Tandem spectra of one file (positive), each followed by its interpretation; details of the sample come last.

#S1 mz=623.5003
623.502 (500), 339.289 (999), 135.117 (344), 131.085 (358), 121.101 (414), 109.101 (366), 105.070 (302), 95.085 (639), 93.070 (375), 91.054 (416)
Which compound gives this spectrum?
Ion C41H67O4+, likely [M+H-H2O]+ of C41H68O5; structure open. Observed at 2425 s.

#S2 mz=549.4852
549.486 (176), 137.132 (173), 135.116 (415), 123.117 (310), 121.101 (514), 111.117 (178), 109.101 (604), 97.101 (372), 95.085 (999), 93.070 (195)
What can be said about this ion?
Ion formula C35H65O4+; adduct and structure open. Class: Glycerolipids. Observed at 2641 s.

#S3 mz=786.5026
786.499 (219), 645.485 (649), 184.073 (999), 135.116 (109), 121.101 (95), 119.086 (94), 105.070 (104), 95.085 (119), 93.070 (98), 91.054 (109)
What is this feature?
Ion formula C45H73NO8P+; adduct and structure open. Observed at 2709 s.

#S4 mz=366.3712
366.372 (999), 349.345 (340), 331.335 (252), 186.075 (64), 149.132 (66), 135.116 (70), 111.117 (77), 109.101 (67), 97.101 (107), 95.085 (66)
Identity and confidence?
Ion C24H48NO+, likely [M+H]+ of C24H47NO; structure open. Observed at 2724 s.

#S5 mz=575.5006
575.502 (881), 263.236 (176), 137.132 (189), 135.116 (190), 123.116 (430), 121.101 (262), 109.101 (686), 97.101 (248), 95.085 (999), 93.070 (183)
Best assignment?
Ion formula C37H67O4+; adduct and structure open. Observed at 2750 s.

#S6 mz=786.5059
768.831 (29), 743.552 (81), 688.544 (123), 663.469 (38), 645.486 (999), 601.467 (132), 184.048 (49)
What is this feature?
Fragments are those of a phosphatidylethanolamine. Mass fits PE 40:9, C45H72NO8P, as [M+H]+. Only the total of carbons and double bonds is known. Observed at 2767 s.

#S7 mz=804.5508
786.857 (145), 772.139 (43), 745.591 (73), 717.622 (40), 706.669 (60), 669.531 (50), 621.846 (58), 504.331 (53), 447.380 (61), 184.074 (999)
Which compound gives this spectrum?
Level 3: PC 38:7 | C46H78NO8P | [M+H]+. Observed at 2852 s.

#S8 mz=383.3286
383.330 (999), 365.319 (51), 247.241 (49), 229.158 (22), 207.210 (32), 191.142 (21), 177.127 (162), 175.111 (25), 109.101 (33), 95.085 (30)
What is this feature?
C27H42O, [M+H]+: CC(C)CCCC(C)C1CCC2C3=CC=C4CC(=O)CCC4(C)C3CCC21C or an isomer (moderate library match). Observed at 2871 s.

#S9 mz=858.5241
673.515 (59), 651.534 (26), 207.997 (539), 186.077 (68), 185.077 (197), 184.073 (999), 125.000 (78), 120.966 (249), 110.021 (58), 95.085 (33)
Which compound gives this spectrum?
Ion formula C46H78NNaO10P+; adduct and structure open. Observed at 2935 s.

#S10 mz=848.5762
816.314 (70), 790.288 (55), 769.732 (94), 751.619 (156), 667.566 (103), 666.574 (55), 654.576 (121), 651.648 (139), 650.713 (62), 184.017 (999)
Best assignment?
No annotation. Observed at 2952 s.

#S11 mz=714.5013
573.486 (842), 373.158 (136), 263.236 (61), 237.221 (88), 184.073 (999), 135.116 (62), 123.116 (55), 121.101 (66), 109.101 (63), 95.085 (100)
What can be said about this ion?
Ion formula C39H73NO8P+; adduct and structure open. Observed at 2961 s.

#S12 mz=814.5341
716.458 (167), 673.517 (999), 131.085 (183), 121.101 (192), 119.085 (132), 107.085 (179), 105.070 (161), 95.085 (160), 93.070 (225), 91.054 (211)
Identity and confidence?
Lipid: PE 42:9 (C47H76NO8P, [M+H]+). Observed at 3030 s.

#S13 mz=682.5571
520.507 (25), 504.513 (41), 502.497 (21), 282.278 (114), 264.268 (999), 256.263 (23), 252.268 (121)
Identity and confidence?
Ion C40H76NO7+, likely [M+H-H2O]+ of C40H77NO8; structure open. Observed at 3107 s.

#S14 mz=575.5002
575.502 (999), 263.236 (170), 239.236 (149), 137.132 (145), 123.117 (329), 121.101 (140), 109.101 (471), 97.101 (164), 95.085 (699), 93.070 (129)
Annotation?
Ion formula C37H67O4+; adduct and structure open. Class: Glycerolipids. Observed at 3173 s.

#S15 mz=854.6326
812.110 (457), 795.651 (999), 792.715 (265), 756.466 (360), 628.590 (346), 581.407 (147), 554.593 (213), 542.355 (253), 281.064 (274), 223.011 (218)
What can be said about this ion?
No annotation. Observed at 3201 s.

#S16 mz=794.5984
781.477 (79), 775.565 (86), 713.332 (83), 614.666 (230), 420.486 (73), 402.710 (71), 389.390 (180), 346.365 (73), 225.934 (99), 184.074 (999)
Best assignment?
ether phosphatidylcholine; PC O-38:5; C46H84NO7P; [M+H]+. Observed at 3246 s.

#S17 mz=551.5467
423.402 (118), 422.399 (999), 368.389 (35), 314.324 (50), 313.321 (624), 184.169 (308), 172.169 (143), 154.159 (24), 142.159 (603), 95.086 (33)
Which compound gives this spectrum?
Ion C35H71N2O2+, likely [M+H]+ of C35H70N2O2; structure open. Observed at 3393 s.

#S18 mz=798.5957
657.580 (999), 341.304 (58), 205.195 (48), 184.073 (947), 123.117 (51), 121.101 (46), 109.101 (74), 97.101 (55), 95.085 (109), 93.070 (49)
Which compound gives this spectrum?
Ion formula C45H85NO8P+; adduct and structure open. Observed at 3588 s.

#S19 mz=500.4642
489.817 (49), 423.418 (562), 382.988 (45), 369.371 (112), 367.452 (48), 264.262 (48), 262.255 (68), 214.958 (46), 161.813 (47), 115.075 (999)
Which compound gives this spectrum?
Ion formula C30H62NO4+; adduct and structure open. Observed at 3618 s.

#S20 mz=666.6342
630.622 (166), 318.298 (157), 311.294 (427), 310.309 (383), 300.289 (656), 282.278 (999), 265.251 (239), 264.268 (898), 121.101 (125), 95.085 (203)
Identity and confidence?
[M+H]+ of C42H83NO4. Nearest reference: Cer 42:1;O3; the fit is partial. Observed at 3761 s.

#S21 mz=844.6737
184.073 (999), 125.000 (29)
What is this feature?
Ion C48H95NO8P+, likely [M+H]+ of C48H94NO8P; structure open. Observed at 3795 s.

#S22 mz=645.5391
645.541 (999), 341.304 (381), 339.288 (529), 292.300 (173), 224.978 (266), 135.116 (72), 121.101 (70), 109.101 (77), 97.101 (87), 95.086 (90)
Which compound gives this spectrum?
Ion C39H74NaO5+, likely [M+Na]+ of C39H74O5; structure open. Observed at 3808 s.

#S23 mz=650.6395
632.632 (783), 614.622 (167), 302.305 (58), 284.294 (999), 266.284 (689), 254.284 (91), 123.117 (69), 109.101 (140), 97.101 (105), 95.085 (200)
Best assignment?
Ion formula C42H84NO3+; adduct and structure open. Observed at 3862 s.

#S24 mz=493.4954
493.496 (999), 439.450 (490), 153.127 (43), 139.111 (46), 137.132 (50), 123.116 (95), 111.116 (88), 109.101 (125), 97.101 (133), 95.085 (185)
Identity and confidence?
Level 4: C33H65O2+. Observed at 3887 s.

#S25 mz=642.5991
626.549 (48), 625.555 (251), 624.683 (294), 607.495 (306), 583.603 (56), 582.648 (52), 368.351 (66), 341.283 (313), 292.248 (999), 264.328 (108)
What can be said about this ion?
Ion formula C39H80NO5+; adduct and structure open. Observed at 3901 s.

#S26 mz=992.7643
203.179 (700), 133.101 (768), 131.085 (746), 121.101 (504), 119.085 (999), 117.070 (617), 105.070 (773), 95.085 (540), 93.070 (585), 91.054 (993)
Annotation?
triacylglycerol; TG 62:14; C65H98O6; [M+NH4]+. Observed at 4102 s.

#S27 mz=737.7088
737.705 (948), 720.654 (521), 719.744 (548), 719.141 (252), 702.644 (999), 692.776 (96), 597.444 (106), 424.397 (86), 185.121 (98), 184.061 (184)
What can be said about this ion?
No annotation. Observed at 4276 s.

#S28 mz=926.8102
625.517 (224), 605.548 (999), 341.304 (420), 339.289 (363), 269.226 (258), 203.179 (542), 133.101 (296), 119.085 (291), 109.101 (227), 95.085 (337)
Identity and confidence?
[M+NH4]+ of TG 56:5, C59H104O6 (rule-based lipid annotation). Observed at 4290 s.

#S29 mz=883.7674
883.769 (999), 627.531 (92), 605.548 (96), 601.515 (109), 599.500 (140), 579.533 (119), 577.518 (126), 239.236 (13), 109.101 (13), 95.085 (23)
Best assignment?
Ion C55H104NaO6+, likely [M+Na]+ of C55H104O6; structure open. Observed at 4334 s.

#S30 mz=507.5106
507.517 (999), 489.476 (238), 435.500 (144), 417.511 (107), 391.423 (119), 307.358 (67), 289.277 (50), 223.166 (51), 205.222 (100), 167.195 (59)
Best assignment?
Not annotated. Observed at 4340 s.

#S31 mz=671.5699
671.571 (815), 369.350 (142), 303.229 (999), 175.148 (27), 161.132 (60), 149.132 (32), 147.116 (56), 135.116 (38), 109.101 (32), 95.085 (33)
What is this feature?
C45H76O2, [M+Na]+: CE 18:2 or an isomer (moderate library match). Double-bond position and branching are not determined. Observed at 4375 s.

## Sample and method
Species: Mus musculus
Instrument: LTQ Orbitrap Velos
Study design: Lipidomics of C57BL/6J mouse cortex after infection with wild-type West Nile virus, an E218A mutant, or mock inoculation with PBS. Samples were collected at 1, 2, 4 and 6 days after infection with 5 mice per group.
Sample: material: brain cortex; time: 6 days; treatment: wild-type West Nile virus; method: LC-MS/MS lipidomics, positive mode, C18 150 mm; extract: MPLEx chloroform/methanol, lipid phase; strain: C57BL/6J
Study: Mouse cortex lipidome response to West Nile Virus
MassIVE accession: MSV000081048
